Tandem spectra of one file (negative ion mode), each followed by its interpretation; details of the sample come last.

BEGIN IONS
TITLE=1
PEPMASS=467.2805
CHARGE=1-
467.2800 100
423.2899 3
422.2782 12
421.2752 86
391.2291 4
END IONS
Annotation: Ion formula C29H39O5-; adduct and structure open. Confidence 0.94. Collision energy 27.5.
Annotated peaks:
391.2291: C26H31O3- (C3H8O2 lost)
421.2752: C28H37O3- (CH2O2 lost)
467.2800: precursor

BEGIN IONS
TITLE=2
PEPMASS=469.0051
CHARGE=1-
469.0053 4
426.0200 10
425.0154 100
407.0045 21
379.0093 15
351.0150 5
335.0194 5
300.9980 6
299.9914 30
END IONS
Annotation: Ion C21H9O13-, likely [M-H]- of C21H10O13; structure open. Class: Tannins. Confidence 0.98. Collision energy 27.5.
Ranked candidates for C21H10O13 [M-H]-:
Flavogallonic acid, O=C(O)c1cc(O)c(O)c(O)c1-c1c(O)c(O)c2oc(=O)c3cc(O)c(O)c4oc(=O)c1c2c43 (0.44)
Valoneic acid dilactone, O=C(O)c1cc(O)c(O)c(O)c1Oc1cc2c(=O)oc3c(O)c(O)cc4c(=O)oc(c1O)c2c34 (0.08)
not listed (0.48)

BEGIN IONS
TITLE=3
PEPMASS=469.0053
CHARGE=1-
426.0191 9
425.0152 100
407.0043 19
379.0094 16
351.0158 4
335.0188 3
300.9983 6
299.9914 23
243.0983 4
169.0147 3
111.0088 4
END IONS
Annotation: Ion C21H9O13-, likely [M-H]- of C21H10O13; structure open. Class: Tannins. Confidence 0.97. Collision energy 27.5.
Ranked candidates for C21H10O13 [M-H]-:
Flavogallonic acid, O=C(O)c1cc(O)c(O)c(O)c1-c1c(O)c(O)c2oc(=O)c3cc(O)c(O)c4oc(=O)c1c2c43 (0.44)
Valoneic acid dilactone, O=C(O)c1cc(O)c(O)c(O)c1Oc1cc2c(=O)oc3c(O)c(O)cc4c(=O)oc(c1O)c2c34 (0.08)
not listed (0.48)

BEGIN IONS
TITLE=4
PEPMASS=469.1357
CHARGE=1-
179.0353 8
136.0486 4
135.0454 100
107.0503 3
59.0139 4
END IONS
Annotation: Ion C21H25O12-, likely [M-H]- of C21H26O12; structure open. Confidence 0.96. Collision energy 27.5.
Annotated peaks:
135.0454: C8H7O2-
179.0353: C9H7O4-

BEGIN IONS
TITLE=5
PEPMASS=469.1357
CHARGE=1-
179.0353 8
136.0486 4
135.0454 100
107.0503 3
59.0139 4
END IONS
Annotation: Ion C21H25O12-, likely [M-H]- of C21H26O12; structure open. Confidence 0.96. Collision energy 27.5.
Annotated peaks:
135.0454: C8H7O2-
179.0353: C9H7O4-

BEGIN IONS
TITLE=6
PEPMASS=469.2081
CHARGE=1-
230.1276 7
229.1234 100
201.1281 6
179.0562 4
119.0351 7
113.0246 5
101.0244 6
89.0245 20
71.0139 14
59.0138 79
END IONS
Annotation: Ion C23H33O10-, likely [M-H]- of C23H34O10; structure open. Class: Prenol lipids. Confidence 0.90. Collision energy 27.5.
Annotated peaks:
59.0138: C2H3O2-
71.0139: C3H3O2-
89.0245: C3H5O3-
101.0244: C4H5O3-
113.0246: C5H5O3-
119.0351: C4H7O4-
201.1281: C14H17O-
229.1234: C15H17O2-

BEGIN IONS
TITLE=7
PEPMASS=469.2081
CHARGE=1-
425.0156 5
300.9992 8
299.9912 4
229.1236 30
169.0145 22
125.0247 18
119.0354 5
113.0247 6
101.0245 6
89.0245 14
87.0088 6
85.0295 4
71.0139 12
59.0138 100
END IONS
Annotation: Ion C23H33O10-, likely [M-H]- of C23H34O10; structure open. Class: Prenol lipids. Confidence 0.92. Collision energy 27.5.
Annotated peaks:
59.0138: C2H3O2-
71.0139: C3H3O2-
85.0295: C4H5O2-
87.0088: C3H3O3-
89.0245: C3H5O3-
101.0245: C4H5O3-
113.0247: C5H5O3-
119.0354: C4H7O4-
125.0247: C6H5O3-
169.0145: C7H5O5-
229.1236: C15H17O2-

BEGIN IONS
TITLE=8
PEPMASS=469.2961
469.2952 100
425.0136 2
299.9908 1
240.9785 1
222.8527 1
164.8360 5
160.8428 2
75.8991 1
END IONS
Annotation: No annotation. Collision energy 27.5.

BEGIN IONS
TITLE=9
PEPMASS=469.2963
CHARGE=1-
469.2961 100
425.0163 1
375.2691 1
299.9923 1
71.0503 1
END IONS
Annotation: Ion formula C29H41O5-; adduct and structure open. Confidence 0.94. Collision energy 27.5.
Annotated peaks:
71.0503: C4H7O-
375.2691: C27H35O- (C2H6O4 lost)
469.2961: precursor
Ranked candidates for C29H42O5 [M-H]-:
C=C1CCC2(C(=O)O)CCC3(C)C(=CCC4C5(C)C(=O)CC(O)C(C)(CO)C5CCC43C)C2C1 (0.15)
not listed (0.85)

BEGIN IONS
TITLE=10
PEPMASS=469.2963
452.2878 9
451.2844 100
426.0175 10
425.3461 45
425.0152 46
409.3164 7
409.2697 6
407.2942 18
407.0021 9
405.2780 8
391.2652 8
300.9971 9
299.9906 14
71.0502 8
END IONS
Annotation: Not annotated. Collision energy 27.5.

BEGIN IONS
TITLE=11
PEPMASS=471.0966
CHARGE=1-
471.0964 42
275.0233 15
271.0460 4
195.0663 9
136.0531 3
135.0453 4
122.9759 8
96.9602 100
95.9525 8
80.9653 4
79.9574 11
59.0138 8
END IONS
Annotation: Best ion formula, uncertain: C20H23O11S-. Confidence 0.82. Collision energy 27.5.
Annotated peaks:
59.0138: C2H3O2-
96.9602: HO4S-
122.9759: C2H3O4S-
135.0453: C8H7O2-
195.0663: C10H11O4-
271.0460: C11H11O8-
275.0233: C10H11O7S- (C10H12O4 lost)
471.0964: precursor

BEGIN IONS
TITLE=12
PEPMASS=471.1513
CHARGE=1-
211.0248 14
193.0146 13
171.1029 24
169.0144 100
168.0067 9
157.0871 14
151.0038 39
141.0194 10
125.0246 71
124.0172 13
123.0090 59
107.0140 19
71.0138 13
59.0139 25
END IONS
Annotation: Level 3: related to the [M-H]- ion of Eucalmaidin B, CC(C)(O)C1CC=C(C(=O)OCC2OC(Oc3c(O)cc(C(=O)O)cc3O)C(O)C(O)C2O)CC1, with -C2H2 (-26.0157 Da). Ion C21H27O12-, neutral C21H28O12. Reads as C2H2 fewer. Collision energy 27.5.
Annotated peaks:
59.0139: C2H3O2-
71.0138: C3H3O2-
124.0172: C6H4O3-•
125.0246: C6H5O3-
141.0194: C6H5O4-
157.0871: C8H13O3-
169.0144: C7H5O5-
171.1029: C9H15O3-
193.0146: C9H5O5-
211.0248: C9H7O6-

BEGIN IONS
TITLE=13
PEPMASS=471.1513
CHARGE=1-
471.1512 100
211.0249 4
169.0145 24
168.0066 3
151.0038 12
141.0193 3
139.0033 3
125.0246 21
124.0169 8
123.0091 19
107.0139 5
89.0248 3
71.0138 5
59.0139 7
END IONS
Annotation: Ion C21H27O12-, likely [M-H]- of C21H28O12; structure open. Confidence 0.98. Collision energy 27.5.
Annotated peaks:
59.0139: C2H3O2-
71.0138: C3H3O2-
89.0248: C3H5O3-
124.0169: C6H4O3-•
125.0246: C6H5O3-
141.0193: C6H5O4-
168.0066: C7H4O5-•
169.0145: C7H5O5-
211.0249: C9H7O6-
471.1512: precursor

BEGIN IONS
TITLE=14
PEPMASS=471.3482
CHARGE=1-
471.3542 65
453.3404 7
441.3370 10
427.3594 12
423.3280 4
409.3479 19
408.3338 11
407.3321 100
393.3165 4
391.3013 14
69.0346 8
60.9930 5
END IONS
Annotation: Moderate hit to Hederagenin, CC1(C)CCC2(C(=O)O)CCC3(C)C(=CCC4C5(C)CCC(O)C(C)(CO)C5CCC43C)C2C1; C30H48O4 as [M-H]-. The formula is firmer than the structure. Belongs to Lipids and lipid-like molecules > Prenol lipids. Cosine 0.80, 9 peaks. Collision energy 27.5.
Annotated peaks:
60.9930: CHO3-
391.3013: C28H39O- (C2H8O3 lost)
407.3321: C29H43O- (CH2O2 + H2O lost)
409.3479: C29H45O- (CH2O3 lost)
427.3594: C29H47O2- (CO2 lost)
441.3370: C29H45O3- (CH2O lost)
471.3542: precursor

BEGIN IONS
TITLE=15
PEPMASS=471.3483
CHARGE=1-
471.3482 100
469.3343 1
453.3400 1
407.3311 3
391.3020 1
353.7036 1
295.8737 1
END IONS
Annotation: Ion formula C30H47O4-; adduct and structure open. Class: Prenol lipids. Confidence 1.00. Collision energy 27.5.
Annotated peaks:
391.3020: C28H39O- (C2H8O3 lost)
407.3311: C29H43O- (CH2O2 + H2O lost)
471.3482: precursor

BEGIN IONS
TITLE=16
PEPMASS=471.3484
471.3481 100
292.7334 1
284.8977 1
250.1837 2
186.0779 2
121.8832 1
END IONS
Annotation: Not annotated. Collision energy 27.5.

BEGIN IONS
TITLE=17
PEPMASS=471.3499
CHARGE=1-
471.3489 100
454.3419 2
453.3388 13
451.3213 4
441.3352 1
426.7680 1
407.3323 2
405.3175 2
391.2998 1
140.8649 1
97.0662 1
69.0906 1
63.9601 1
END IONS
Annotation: Ion formula C30H47O4-; adduct and structure open. Class: Prenol lipids. Confidence 1.00. Collision energy 27.5.
Annotated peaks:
97.0662: C6H9O-
391.2998: C28H39O- (C2H8O3 lost)
405.3175: C29H41O- (CH6O3 lost)
407.3323: C29H43O- (CH2O2 + H2O lost)
453.3388: C30H45O3- (H2O lost)
471.3489: precursor

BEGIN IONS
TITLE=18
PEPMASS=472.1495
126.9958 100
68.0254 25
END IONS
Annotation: Unassigned. Collision energy 27.5.

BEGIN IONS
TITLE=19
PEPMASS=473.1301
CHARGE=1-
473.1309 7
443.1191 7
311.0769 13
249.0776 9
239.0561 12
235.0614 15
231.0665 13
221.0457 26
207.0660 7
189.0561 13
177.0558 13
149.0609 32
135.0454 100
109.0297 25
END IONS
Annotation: Ion C20H25O13-, likely [M-H]- of C20H26O13; structure open. Confidence 0.96. Collision energy 27.5.
Annotated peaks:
109.0297: C6H5O2-
135.0454: C8H7O2-
149.0609: C9H9O2-
177.0558: C10H9O3-
189.0561: C11H9O3-
207.0660: C11H11O4-
221.0457: C11H9O5-
231.0665: C13H11O4-
235.0614: C12H11O5-
239.0561: C11H11O6-
249.0776: C13H13O5-
311.0769: C14H15O8- (C6H10O5 lost)
443.1191: C19H23O12- (CH2O lost)
473.1309: precursor

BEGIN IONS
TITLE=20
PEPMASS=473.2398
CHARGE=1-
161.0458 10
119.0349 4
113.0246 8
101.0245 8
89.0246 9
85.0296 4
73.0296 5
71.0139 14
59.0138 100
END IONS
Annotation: Ion C23H37O10-, likely [M-H]- of C23H38O10; structure open. Class: Prenol lipids. Confidence 0.86. Collision energy 27.5.
Annotated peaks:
59.0138: C2H3O2-
71.0139: C3H3O2-
73.0296: C3H5O2-
85.0296: C4H5O2-
89.0246: C3H5O3-
101.0245: C4H5O3-
113.0246: C5H5O3-
161.0458: C6H9O5-

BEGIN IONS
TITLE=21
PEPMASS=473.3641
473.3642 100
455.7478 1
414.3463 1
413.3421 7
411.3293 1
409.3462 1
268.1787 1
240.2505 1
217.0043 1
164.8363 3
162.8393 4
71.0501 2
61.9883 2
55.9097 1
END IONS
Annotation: No annotation. Collision energy 27.5.

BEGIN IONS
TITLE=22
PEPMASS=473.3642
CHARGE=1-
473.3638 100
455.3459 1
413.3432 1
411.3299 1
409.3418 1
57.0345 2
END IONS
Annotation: Ion formula C30H49O4-; adduct and structure open. Confidence 0.99. Collision energy 27.5.
Annotated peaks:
57.0345: C3H5O-
413.3432: C28H45O2- (C2H4O2 lost)
473.3638: precursor

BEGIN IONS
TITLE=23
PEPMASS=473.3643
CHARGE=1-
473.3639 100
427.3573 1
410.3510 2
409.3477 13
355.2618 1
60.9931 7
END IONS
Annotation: Ion formula C30H49O4-; adduct and structure open. Class: Prenol lipids. Confidence 1.00. Collision energy 27.5.
Annotated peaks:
60.9931: CHO3-
409.3477: C29H45O- (CH2O2 + H2O lost)
427.3573: C29H47O2- (CH2O2 lost)
473.3639: precursor

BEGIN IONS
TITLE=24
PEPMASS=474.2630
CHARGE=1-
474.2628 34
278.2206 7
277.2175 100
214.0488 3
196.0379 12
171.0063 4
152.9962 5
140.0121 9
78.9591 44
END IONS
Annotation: Lipid: LPE 18:3 (C23H42NO7P, [M-H]-). The chain is known only by its carbons and double bonds. Collision energy 27.5.
Annotated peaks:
78.9591: O3P-
140.0121: C2H7NO4P-
152.9962: C3H6O5P-
196.0379: C5H11NO5P-
277.2175: C18H29O2- (C5H12NO5P lost)
474.2628: precursor

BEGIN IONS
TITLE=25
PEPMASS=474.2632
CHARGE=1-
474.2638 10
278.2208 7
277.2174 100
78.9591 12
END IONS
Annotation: [M-H]- of LPE 18:3, C23H42NO7P (rule-based lipid annotation). The chain is known only by its carbons and double bonds. Collision energy 27.5.
Annotated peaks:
78.9591: O3P-
277.2174: C18H29O2- (C5H12NO5P lost)
474.2638: precursor

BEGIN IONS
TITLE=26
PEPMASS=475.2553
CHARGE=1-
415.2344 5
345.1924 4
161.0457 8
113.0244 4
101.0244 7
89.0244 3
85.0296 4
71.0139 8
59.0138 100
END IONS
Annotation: Ion formula C23H39O10-; adduct and structure open. Confidence 0.99. Collision energy 27.5.
Annotated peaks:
59.0138: C2H3O2-
71.0139: C3H3O2-
101.0244: C4H5O3-
161.0457: C6H9O5-
345.1924: C17H29O7- (C6H10O3 lost)
415.2344: C21H35O8- (C2H4O2 lost)

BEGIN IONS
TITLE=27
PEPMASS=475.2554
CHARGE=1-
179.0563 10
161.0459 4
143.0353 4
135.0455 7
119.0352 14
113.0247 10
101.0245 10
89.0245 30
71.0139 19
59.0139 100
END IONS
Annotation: Ion formula C23H39O10-; adduct and structure open. Confidence 0.99. Collision energy 27.5.
Annotated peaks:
59.0139: C2H3O2-
71.0139: C3H3O2-
89.0245: C3H5O3-
101.0245: C4H5O3-
113.0247: C5H5O3-
119.0352: C4H7O4-
135.0455: C8H7O2-
161.0459: C6H9O5-
179.0563: C6H11O6-

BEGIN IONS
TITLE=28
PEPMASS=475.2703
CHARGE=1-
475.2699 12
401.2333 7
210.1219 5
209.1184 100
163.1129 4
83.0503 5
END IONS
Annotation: Ion C27H39O7-, likely [M-H]- of C27H40O7; structure open. Confidence 0.86. Collision energy 27.5.
Annotated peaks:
83.0503: C5H7O-
209.1184: C12H17O3-
401.2333: C24H33O5- (C3H6O2 lost)
475.2699: precursor

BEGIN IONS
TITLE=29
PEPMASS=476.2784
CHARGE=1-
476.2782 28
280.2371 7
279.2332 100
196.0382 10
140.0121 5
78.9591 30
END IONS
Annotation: Lipid: LPE 18:2 (C23H44NO7P, [M-H]-). Collision energy 27.5.
Annotated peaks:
78.9591: O3P-
140.0121: C2H7NO4P-
196.0382: C5H11NO5P-
279.2332: C18H31O2- (C5H12NO5P lost)
476.2782: precursor

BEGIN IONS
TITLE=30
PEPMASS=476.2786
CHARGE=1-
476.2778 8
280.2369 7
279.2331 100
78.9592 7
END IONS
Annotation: lysophosphatidylethanolamine; LPE 18:2; C23H44NO7P; [M-H]-. The chain is known only by its carbons and double bonds. Collision energy 27.5.
Annotated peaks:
78.9592: O3P-
279.2331: C18H31O2- (C5H12NO5P lost)
476.2778: precursor

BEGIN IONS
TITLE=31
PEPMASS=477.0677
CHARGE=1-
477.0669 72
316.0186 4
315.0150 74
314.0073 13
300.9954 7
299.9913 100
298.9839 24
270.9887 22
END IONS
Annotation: Ion C21H17O13-, likely [M-H]- of C21H18O13; structure open. Confidence 0.99. Collision energy 27.5.
Ranked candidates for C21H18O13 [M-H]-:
Stachyanthuside A, COc1c(O)cc2c(=O)oc3c(O)c(OC4OC(CO)C(O)C(O)C4O)cc4c(=O)oc1c2c34 (0.07)
COc1c(O)cc2c(=O)oc3c(OC4OC(CO)C(O)C(O)C4O)c(O)cc4c(=O)oc1c2c34 (in silico) (0.06)
not listed (0.87)

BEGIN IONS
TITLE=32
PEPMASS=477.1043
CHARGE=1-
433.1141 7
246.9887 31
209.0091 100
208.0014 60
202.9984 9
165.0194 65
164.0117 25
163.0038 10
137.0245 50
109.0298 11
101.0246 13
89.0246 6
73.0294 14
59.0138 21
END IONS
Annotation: Ion C22H21O12-, likely [M-H]- of C22H22O12; structure open. Confidence 0.79. Collision energy 27.5.
Annotated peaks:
59.0138: C2H3O2-
73.0294: C3H5O2-
89.0246: C3H5O3-
101.0246: C4H5O3-
109.0298: C6H5O2-
137.0245: C7H5O3-
165.0194: C8H5O4-
209.0091: C9H5O6-
433.1141: C21H21O10- (CO2 lost)

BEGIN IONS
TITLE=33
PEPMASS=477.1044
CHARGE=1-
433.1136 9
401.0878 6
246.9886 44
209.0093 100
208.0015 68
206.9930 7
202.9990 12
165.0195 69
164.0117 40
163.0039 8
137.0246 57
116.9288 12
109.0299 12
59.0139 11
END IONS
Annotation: Ion C22H21O12-, likely [M-H]- of C22H22O12; structure open. Confidence 0.80. Collision energy 27.5.
Annotated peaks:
59.0139: C2H3O2-
109.0299: C6H5O2-
137.0246: C7H5O3-
165.0195: C8H5O4-
209.0093: C9H5O6-
401.0878: C20H17O9- (C2H4O3 lost)
433.1136: C21H21O10- (CO2 lost)

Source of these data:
Species named by the depositors: Stachyurus yunnanensis
Mass spectrometer: Q Exactive
Project: Reference metabolome of Stachyurus yunnanensis, several tissues, redundant spectra removed
